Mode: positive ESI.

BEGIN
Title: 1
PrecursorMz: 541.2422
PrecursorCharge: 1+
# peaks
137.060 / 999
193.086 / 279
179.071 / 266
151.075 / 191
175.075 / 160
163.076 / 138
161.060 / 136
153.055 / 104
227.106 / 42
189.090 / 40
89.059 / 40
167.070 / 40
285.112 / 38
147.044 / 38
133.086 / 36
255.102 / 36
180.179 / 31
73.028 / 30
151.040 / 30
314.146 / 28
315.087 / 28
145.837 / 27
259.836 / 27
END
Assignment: Composition C30H37O9+; not identified further. Confidence 0.97. It comes off at 9.4 min.
Annotated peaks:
m/z 137.060 C8H9O2+
m/z 151.075 C9H11O2+
m/z 153.055 C8H9O3+
m/z 161.060 C10H9O2+
m/z 163.076 C10H11O2+
m/z 175.075 C11H11O2+
m/z 179.071 C10H11O3+
m/z 189.090 C12H13O2+
m/z 193.086 C11H13O3+
m/z 227.106 C15H15O2+

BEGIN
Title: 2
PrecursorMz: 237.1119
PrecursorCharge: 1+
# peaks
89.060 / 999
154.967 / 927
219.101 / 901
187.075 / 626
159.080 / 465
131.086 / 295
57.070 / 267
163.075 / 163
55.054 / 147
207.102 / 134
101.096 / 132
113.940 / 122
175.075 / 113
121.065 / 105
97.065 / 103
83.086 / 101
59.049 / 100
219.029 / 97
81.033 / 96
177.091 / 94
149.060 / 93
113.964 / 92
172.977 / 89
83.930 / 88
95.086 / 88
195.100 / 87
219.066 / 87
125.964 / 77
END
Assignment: Ion C13H17O4+, likely [M+H]+ of C13H16O4; structure open. Likely class: Benzopyrans. Confidence 0.94. It comes off at 9.4 min.
Annotated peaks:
m/z 55.054 C4H7+
m/z 57.070 C4H9+
m/z 59.049 C3H7O+
m/z 81.033 C5H5O+
m/z 83.086 C6H11+
m/z 89.060 C4H9O2+
m/z 95.086 C7H11+
m/z 97.065 C6H9O+
m/z 101.096 C6H13O+
m/z 121.065 C8H9O+
m/z 131.086 C10H11+
m/z 149.060 C9H9O2+ (C4H8O2 lost)
m/z 159.080 C11H11O+ (C2H6O3 lost)
m/z 163.075 C10H11O2+ (C3H6O2 lost)
m/z 175.075 C11H11O2+ (C2H6O2 lost)
m/z 177.091 C11H13O2+ (C2H4O2 lost)
m/z 187.075 C12H11O2+ (CH6O2 lost)
m/z 207.102 C12H15O3+ (CH2O lost)
m/z 219.101 C13H15O3+ (H2O lost)

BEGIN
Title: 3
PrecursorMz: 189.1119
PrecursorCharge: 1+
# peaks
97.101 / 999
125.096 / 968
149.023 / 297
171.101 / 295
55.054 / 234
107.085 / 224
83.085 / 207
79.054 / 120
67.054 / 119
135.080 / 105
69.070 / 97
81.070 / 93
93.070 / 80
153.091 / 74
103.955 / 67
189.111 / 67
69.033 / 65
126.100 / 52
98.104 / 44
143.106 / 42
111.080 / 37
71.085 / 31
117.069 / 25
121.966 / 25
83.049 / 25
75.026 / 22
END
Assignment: Azelaic acid, C9H16O4, [M+H]+, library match (level 2). SMILES O=C(O)CCCCCCCC(=O)O No standard was run, so an isomer is possible. Class: Lipids and lipid-like molecules > Fatty Acyls. It comes off at 9.3 min.
Annotated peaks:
m/z 55.054 C4H7+
m/z 67.054 C5H7+
m/z 69.033 C4H5O+
m/z 69.070 C5H9+
m/z 79.054 C6H7+
m/z 81.070 C6H9+
m/z 83.049 C5H7O+
m/z 83.085 C6H11+
m/z 93.070 C7H9+ (C2H8O4 lost)
m/z 97.101 C7H13+ (C2H4O4 lost)
m/z 107.085 C8H11+ (CH6O4 lost)
m/z 111.080 C7H11O+ (C2H6O3 lost)
m/z 117.069 C9H9+ (H8O4 lost)
m/z 125.096 C8H13O+ (CH2O2 + H2O lost)
m/z 135.080 C9H11O+ (3 H2O lost)
m/z 143.106 C8H15O2+ (CH2O2 lost)
m/z 153.091 C9H13O2+ (2 H2O lost)
m/z 171.101 C9H15O3+ (H2O lost)
m/z 189.111 C9H17O4+ (precursor)

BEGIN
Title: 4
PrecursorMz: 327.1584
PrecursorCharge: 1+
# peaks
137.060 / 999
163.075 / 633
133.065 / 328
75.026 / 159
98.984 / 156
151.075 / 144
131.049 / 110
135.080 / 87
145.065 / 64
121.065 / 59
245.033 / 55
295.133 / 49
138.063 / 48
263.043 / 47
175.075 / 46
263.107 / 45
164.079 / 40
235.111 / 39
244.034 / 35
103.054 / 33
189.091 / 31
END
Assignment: Composition C20H23O4+; not identified further. Confidence 1.00. It comes off at 9.3 min.
Ranked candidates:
Secoisolariciresinol, COc1cc(CC(CO)C(CO)Cc2ccc(O)c(OC)c2)ccc1O as [M+H-2H2O]+ 30%
COc1ccc2c(c1)CC(C1COc3ccc(OC)cc3C1)CO2 as [M+H]+ 3%
none of these 67%
Annotated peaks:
m/z 121.065 C8H9O+
m/z 131.049 C9H7O+
m/z 133.065 C9H9O+
m/z 135.080 C9H11O+
m/z 137.060 C8H9O2+
m/z 145.065 C10H9O+
m/z 151.075 C9H11O2+
m/z 163.075 C10H11O2+
m/z 175.075 C11H11O2+
m/z 263.107 C18H15O2+ (C2H8O2 lost)
m/z 295.133 C19H19O3+ (CH4O lost)

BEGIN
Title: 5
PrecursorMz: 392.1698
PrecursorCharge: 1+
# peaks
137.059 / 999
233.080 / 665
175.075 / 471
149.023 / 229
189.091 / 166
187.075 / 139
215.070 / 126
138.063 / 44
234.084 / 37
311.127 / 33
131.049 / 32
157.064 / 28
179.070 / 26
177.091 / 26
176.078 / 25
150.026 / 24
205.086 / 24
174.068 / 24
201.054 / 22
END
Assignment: Ion C20H26NO7+, likely [M+NH4]+ of C20H22O7; structure open. Confidence 1.00. It comes off at 9.3 min.
Ranked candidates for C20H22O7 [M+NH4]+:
Nortrachelogenin, COc1cc(CC2COC(=O)C2(O)Cc2ccc(O)c(OC)c2)ccc1O 29%
Hydroxymatairesinol, COc1cc(CC2C(=O)OCC2C(O)c2ccc(O)c(OC)c2)ccc1O 10%
none of these 61%
Annotated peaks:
m/z 137.059 C8H9O2+
m/z 149.023 C8H5O3+
m/z 175.075 C11H11O2+
m/z 187.075 C12H11O2+
m/z 189.091 C12H13O2+
m/z 215.070 C13H11O3+
m/z 233.080 C13H13O4+

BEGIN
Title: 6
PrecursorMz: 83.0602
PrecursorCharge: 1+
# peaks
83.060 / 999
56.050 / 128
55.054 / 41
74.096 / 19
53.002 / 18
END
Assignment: Ion C4H7N2+, likely [M+H]+ of C4H6N2; structure open. Confidence 0.96. It comes off at 9.3 min.
Ranked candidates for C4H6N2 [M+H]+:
Fomepizole, Cc1cn[nH]c1 38%
4-methylimidazole, Cc1cnc[nH]1 7%
none of these 55%
Annotated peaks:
m/z 56.050 C3H6N+ (HCN lost)
m/z 83.060 C4H7N2+ (precursor)

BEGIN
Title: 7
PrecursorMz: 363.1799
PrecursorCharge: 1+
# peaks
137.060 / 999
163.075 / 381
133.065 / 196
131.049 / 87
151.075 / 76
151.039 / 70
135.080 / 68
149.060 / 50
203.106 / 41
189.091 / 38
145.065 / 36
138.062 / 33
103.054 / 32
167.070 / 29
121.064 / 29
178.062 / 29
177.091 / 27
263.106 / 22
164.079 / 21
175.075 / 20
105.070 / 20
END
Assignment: Tentative: Secoisolariciresinol (C20H26O6, [M+H]+), COc1cc(CC(CO)C(CO)Cc2ccc(O)c(OC)c2)ccc1O, or a close isomer. Class: Lignans, neolignans and related compounds > Dibenzylbutane lignans. It comes off at 9.3 min.
Annotated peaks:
m/z 103.054 C8H7+
m/z 105.070 C8H9+
m/z 131.049 C9H7O+
m/z 133.065 C9H9O+
m/z 135.080 C9H11O+
m/z 137.060 C8H9O2+
m/z 145.065 C10H9O+
m/z 151.075 C9H11O2+
m/z 163.075 C10H11O2+
m/z 175.075 C11H11O2+
m/z 189.091 C12H13O2+
m/z 203.106 C13H15O2+

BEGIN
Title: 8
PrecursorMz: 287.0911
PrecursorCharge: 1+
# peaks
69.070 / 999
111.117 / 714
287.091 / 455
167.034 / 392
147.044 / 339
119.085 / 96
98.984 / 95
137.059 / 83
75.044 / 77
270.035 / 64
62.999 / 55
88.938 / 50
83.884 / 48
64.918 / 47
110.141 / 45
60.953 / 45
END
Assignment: Ion formula probably C16H15O5+. Confidence 0.59. It comes off at 9.3 min.
Annotated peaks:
m/z 69.070 C5H9+
m/z 75.044 C3H7O2+
m/z 119.085 C9H11+
m/z 137.059 C8H9O2+
m/z 147.044 C9H7O2+
m/z 167.034 C8H7O4+
m/z 287.091 C16H15O5+ (precursor)

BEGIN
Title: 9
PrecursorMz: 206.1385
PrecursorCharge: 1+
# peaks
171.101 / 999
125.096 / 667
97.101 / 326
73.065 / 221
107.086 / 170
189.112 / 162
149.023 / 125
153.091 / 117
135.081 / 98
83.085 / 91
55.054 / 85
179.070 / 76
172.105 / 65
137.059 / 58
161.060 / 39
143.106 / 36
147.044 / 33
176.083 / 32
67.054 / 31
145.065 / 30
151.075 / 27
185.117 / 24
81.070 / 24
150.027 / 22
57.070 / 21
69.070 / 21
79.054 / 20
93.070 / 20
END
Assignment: Ion C9H20NO4+, likely [M+NH4]+ of C9H16O4; structure open. Likely class: Fatty Acyls. Confidence 0.99. It comes off at 9.3 min.
Ranked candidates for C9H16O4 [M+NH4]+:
Azelaic acid, O=C(O)CCCCCCCC(=O)O 36%
none of these 64%
Annotated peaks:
m/z 55.054 C4H7+
m/z 73.065 C4H9O+
m/z 83.085 C6H11+
m/z 97.101 C7H13+
m/z 107.086 C8H11+ (CH9NO4 lost)
m/z 125.096 C8H13O+ (CH7NO3 lost)
m/z 135.081 C9H11O+ (H9NO3 lost)
m/z 153.091 C9H13O2+ (2 H2O + NH3 lost)
m/z 171.101 C9H15O3+ (H2O + NH3 lost)
m/z 189.112 C9H17O4+ (NH3 lost)

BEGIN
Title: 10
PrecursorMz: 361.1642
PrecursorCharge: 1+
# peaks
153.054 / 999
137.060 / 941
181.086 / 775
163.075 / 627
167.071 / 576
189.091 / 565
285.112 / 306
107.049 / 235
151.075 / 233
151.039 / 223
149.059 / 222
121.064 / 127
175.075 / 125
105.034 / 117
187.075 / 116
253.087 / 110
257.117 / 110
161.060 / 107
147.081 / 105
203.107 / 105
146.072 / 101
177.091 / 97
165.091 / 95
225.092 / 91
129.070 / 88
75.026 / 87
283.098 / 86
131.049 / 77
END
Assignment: Composition C20H25O6+; not identified further. Confidence 1.00. It comes off at 9.4 min.
Annotated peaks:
m/z 105.034 C7H5O+
m/z 107.049 C7H7O+
m/z 121.064 C8H9O+
m/z 129.070 C10H9+
m/z 131.049 C9H7O+
m/z 137.060 C8H9O2+
m/z 146.072 C10H10O+•
m/z 147.081 C10H11O+
m/z 149.059 C9H9O2+
m/z 151.039 C8H7O3+
m/z 151.075 C9H11O2+
m/z 153.054 C8H9O3+
m/z 161.060 C10H9O2+
m/z 163.075 C10H11O2+
m/z 165.091 C10H13O2+
m/z 167.071 C9H11O3+
m/z 175.075 C11H11O2+
m/z 177.091 C11H13O2+
m/z 181.086 C10H13O3+
m/z 187.075 C12H11O2+
m/z 189.091 C12H13O2+
m/z 203.107 C13H15O2+
m/z 225.092 C15H13O2+
m/z 257.117 C16H17O3+
m/z 285.112 C17H17O4+ (C3H8O2 lost)

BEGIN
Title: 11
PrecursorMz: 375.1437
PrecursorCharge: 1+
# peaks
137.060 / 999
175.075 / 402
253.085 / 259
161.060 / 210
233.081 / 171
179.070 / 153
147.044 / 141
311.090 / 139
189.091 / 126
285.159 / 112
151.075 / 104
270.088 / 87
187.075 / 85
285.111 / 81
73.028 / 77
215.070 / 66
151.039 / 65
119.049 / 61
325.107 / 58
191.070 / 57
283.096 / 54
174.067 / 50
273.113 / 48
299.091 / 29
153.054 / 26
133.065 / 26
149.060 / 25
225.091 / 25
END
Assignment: Composition C20H23O7+; not identified further. Confidence 1.00. It comes off at 9.3 min.
Annotated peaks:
m/z 73.028 C3H5O2+
m/z 119.049 C8H7O+
m/z 137.060 C8H9O2+
m/z 147.044 C9H7O2+
m/z 151.039 C8H7O3+
m/z 151.075 C9H11O2+
m/z 161.060 C10H9O2+
m/z 175.075 C11H11O2+
m/z 179.070 C10H11O3+
m/z 187.075 C12H11O2+
m/z 189.091 C12H13O2+
m/z 191.070 C11H11O3+
m/z 215.070 C13H11O3+
m/z 233.081 C13H13O4+
m/z 253.085 C16H13O3+
m/z 273.113 C16H17O4+
m/z 283.096 C17H15O4+ (C3H8O3 lost)
m/z 285.111 C17H17O4+ (C3H6O3 lost)
m/z 311.090 C18H15O5+ (C2H8O2 lost)
m/z 325.107 C19H17O5+ (CH6O2 lost)

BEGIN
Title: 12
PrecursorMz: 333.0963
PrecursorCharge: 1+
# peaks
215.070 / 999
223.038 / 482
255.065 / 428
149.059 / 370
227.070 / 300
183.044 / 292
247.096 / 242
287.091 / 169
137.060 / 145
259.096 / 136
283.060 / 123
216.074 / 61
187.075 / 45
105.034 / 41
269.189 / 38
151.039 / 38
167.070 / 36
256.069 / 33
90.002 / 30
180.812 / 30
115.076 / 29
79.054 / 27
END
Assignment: Ion C17H17O7+, likely [M+H]+ of C17H16O7; structure open. Confidence 0.94. It comes off at 9.3 min.
Annotated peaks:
m/z 105.034 C7H5O+
m/z 137.060 C8H9O2+
m/z 149.059 C9H9O2+
m/z 183.044 C12H7O2+
m/z 187.075 C12H11O2+
m/z 215.070 C13H11O3+
m/z 227.070 C14H11O3+
m/z 247.096 C14H15O4+ (C3H2O3 lost)
m/z 255.065 C15H11O4+ (C2H6O3 lost)
m/z 259.096 C15H15O4+ (C2H2O3 lost)
m/z 283.060 C16H11O5+ (CH6O2 lost)
m/z 287.091 C16H15O5+ (CH2O2 lost)

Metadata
The study covers: Bacteria, Fungi
Instrument: Q Exactive Plus
Run details: method: reverse phase LC-MS/MS, Q Exactive Plus; material: wood shavings extract; extract: 50% methanol soak
Project: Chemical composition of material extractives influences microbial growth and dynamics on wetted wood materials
Tags: metabolomics, built environment, wood
Accession: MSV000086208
